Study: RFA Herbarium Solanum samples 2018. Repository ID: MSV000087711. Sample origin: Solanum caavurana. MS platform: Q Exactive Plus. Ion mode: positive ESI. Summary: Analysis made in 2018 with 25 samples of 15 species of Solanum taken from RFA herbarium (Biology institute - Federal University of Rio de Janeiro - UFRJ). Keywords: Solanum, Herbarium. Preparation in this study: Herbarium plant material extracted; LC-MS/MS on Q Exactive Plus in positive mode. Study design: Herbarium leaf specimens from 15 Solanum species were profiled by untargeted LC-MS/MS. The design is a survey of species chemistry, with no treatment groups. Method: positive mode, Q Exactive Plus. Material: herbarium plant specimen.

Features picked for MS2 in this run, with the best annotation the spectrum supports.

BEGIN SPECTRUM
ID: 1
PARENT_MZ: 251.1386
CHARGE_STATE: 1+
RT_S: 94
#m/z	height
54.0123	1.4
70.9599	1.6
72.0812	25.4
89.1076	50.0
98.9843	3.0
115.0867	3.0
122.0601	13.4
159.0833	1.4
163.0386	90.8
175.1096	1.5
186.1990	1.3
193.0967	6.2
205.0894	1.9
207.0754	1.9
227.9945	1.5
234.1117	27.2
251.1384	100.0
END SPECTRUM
Caffeoyl putrescin, NCCCCNC(=O)C=Cc1ccc(O)c(O)c1; C13H18N2O3, [M+H]+. No standard was run. Class: Cinnamic acids and derivatives. Estimated probability 0.98.
Annotated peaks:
- m/z 72.0812 C4H10N+ from *CCCCN
- m/z 89.1076 C4H13N2+ from *NCCCCN
- m/z 122.0601 C7H8NO+
- m/z 163.0386 C9H7O3+ caffeoyl acylium
- m/z 193.0967 C10H13N2O2+
- m/z 234.1117 C13H16NO3+
- m/z 251.1384 C13H19N2O3+ (precursor)
Possible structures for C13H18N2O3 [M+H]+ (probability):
- Caffeoyl putrescin, NCCCCNC(=O)C=Cc1ccc(O)c(O)c1: 98%
- none of these: 2%

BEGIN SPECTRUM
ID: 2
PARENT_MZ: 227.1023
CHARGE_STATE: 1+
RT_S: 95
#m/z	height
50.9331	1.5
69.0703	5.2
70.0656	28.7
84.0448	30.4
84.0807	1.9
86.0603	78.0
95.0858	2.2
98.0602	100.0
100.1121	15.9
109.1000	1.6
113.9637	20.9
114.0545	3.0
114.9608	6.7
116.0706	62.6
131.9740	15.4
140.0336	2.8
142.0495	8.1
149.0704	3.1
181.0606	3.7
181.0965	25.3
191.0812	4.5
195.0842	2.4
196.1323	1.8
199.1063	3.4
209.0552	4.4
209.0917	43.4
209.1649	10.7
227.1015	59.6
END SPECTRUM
Ion formula C10H15N2O4+; adduct and structure open. Class: Carboxylic acids and derivatives. Estimated probability 1.00.
Annotated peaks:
- m/z 69.0703 C5H9+
- m/z 70.0656 C4H8N+
- m/z 84.0448 C4H6NO+
- m/z 86.0603 C4H8NO+
- m/z 98.0602 C5H8NO+
- m/z 116.0706 C5H10NO2+
- m/z 142.0495 C6H8NO3+
- m/z 181.0965 C9H13N2O2+
- m/z 191.0812 C10H11N2O2+
- m/z 209.0917 C10H13N2O3+
- m/z 227.1015 C10H15N2O4+ (precursor)

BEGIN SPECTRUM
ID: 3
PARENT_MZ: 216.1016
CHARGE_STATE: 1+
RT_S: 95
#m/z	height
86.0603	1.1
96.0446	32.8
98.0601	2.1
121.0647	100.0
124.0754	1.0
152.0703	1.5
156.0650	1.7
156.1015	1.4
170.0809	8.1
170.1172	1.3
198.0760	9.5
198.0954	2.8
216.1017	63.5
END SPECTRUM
C13H14NO2+; most likely C13H13NO2 as [M+H]+. No structure assigned. Estimated probability 0.77.
Annotated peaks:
- m/z 96.0446 C5H6NO+
- m/z 121.0647 C8H9O+
- m/z 216.1017 C13H14NO2+ (precursor)
Possible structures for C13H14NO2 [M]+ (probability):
- Oc1ccc(CC[n+]2cccc(O)c2)cc1 (in silico): 19%
- none of these: 81%

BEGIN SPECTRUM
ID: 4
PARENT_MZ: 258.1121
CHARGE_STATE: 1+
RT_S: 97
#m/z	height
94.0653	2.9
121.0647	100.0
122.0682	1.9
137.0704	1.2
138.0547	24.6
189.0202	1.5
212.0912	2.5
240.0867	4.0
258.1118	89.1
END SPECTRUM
C15H16NO3+; most likely C15H15NO3 as [M+H]+. No structure assigned. Estimated probability 0.79.
Annotated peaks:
- m/z 121.0647 C8H9O+
- m/z 138.0547 C7H8NO2+
- m/z 258.1118 C15H16NO3+ (precursor)
Possible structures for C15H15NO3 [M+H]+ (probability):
- Norcraugsodine, Oc1ccc(CCN=Cc2ccc(O)c(O)c2)cc1: 11%
- 4-[(4-methoxyphenyl)methoxy]benzamide, COc1ccc(COc2ccc(C(N)=O)cc2)cc1: 3%
- 4-[(4-methoxyphenyl)methylamino]benzoic acid, COc1ccc(CNc2ccc(C(=O)O)cc2)cc1: 3%
- none of these: 83%

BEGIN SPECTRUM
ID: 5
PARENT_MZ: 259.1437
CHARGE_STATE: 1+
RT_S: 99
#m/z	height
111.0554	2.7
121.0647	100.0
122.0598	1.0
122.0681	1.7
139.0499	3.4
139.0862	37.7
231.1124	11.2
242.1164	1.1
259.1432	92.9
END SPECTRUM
C15H19N2O2+; most likely C15H18N2O2 as [M+H]+. No structure assigned. Estimated probability 0.97.
Annotated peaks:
- m/z 121.0647 C8H9O+
- m/z 139.0862 C7H11N2O+
- m/z 231.1124 C13H15N2O2+
- m/z 259.1432 C15H19N2O2+ (precursor)
Possible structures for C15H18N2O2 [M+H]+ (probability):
- 4-[2-[(6-ethoxy-2-pyridinyl)amino]ethyl]phenol, CCOc1cccc(NCCc2ccc(O)cc2)n1: 19%
- none of these: 81%
